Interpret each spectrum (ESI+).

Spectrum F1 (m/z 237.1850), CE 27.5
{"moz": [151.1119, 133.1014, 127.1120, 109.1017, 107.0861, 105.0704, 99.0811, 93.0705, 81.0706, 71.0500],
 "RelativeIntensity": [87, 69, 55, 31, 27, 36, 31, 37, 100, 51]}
Composition C15H25O2+; not identified further. Confidence 1.00.
Fragment ions: 71.0500 C4H7O+; 81.0706 C6H9+; 93.0705 C7H9+; 99.0811 C6H11O+; 105.0704 C8H9+; 107.0861 C8H11+; 109.1017 C8H13+; 127.1120 C8H15O+; 133.1014 C10H13+; 151.1119 C10H15O+ loss of C5H10O

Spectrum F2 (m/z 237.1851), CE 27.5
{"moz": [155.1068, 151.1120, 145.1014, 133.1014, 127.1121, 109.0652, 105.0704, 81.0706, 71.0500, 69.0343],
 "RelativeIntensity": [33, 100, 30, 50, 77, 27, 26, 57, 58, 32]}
Composition C15H25O2+; not identified further. Confidence 1.00.
Fragment ions: 69.0343 C4H5O+; 71.0500 C4H7O+; 81.0706 C6H9+; 105.0704 C8H9+; 109.0652 C7H9O+; 127.1121 C8H15O+; 133.1014 C10H13+; 151.1120 C10H15O+ loss of C5H10O; 155.1068 C9H15O2+ loss of C6H10

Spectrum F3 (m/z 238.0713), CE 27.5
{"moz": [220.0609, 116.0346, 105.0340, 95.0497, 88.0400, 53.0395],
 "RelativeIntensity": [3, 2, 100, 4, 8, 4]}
Composition C11H12NO5+; not identified further. Class: Carboxylic acids and derivatives. Confidence 1.00.
Fragment ions: 88.0400 C3H6NO2+; 105.0340 C7H5O+

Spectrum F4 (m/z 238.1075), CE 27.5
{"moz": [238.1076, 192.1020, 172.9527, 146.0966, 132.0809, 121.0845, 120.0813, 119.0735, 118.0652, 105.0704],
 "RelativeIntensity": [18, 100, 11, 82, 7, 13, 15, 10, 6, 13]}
Ion C12H16NO4+, likely [M+H]+ of C12H15NO4; structure open. Class: Carboxylic acids and derivatives. Confidence 0.95.
Candidates for C12H15NO4 [M+H]+, with the chance of each: 1-carboxyethylphenylalanine, CC(NC(Cc1ccccc1)C(=O)O)C(=O)O 0.30; none of these 0.70
Fragment ions: 105.0704 C8H9+; 118.0652 C8H8N+; 119.0735 C8H9N+•; 120.0813 C8H10N+; 132.0809 C9H10N+; 146.0966 C10H12N+ loss of C2H4O4; 192.1020 C11H14NO2+ loss of CH2O2; 238.1076 precursor

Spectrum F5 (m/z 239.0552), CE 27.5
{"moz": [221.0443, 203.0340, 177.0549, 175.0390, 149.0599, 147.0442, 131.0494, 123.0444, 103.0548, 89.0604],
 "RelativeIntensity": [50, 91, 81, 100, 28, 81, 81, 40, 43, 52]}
Composition C11H11O6+; not identified further. Confidence 1.00.
Fragment ions: 103.0548 C8H7+; 123.0444 C7H7O2+; 131.0494 C9H7O+; 147.0442 C9H7O2+ loss of C2H4O4; 149.0599 C9H9O2+ loss of C2H2O4; 175.0390 C10H7O3+ loss of CH2O2 + H2O; 177.0549 C10H9O3+ loss of CH2O3; 203.0340 C11H7O4+ loss of 2 H2O; 221.0443 C11H9O5+ loss of H2O

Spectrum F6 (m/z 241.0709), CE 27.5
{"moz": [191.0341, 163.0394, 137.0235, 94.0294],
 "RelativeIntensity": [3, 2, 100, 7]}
Ion C11H13O6+, likely [M+H]+ of C11H12O6; structure open. Confidence 0.74.
Fragment ions: 137.0235 C7H5O3+

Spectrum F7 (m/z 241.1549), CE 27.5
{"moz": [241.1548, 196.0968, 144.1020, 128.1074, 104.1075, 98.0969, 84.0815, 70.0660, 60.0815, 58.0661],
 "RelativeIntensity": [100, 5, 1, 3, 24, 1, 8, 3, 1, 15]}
Composition C12H21N2O3+; not identified further. Confidence 0.93.
Fragment ions: 58.0661 C3H8N+; 70.0660 C4H8N+; 84.0815 C5H10N+; 98.0969 C6H12N+; 104.1075 C5H14NO+; 128.1074 C7H14NO+; 196.0968 C10H14NO3+ loss of C2H7N; 241.1548 precursor

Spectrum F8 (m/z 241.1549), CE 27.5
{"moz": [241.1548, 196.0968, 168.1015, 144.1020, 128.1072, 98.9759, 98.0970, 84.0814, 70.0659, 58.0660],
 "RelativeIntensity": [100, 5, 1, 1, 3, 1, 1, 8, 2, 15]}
Composition C12H21N2O3+; not identified further. Class: Carboxylic acids and derivatives. Confidence 1.00.
Candidates, with the chance of each: N,N-dimethyl-prolyl-proline, C[N+]1(C)CCCC1C(=O)N1CCCC1C(=O)O as [M]+ 0.30; CN(C)CCC=CC(=O)N1CCCC1C(=O)O as [M+H]+ (in silico) 0.03; none of these 0.67
Fragment ions: 58.0660 C3H8N+; 70.0659 C4H8N+; 84.0814 C5H10N+; 98.0970 C6H12N+; 128.1072 C7H14NO+; 144.1020 C7H14NO2+ loss of C5H7NO; 168.1015 C9H14NO2+ loss of C3H7NO; 196.0968 C10H14NO3+ loss of C2H7N; 241.1548 precursor
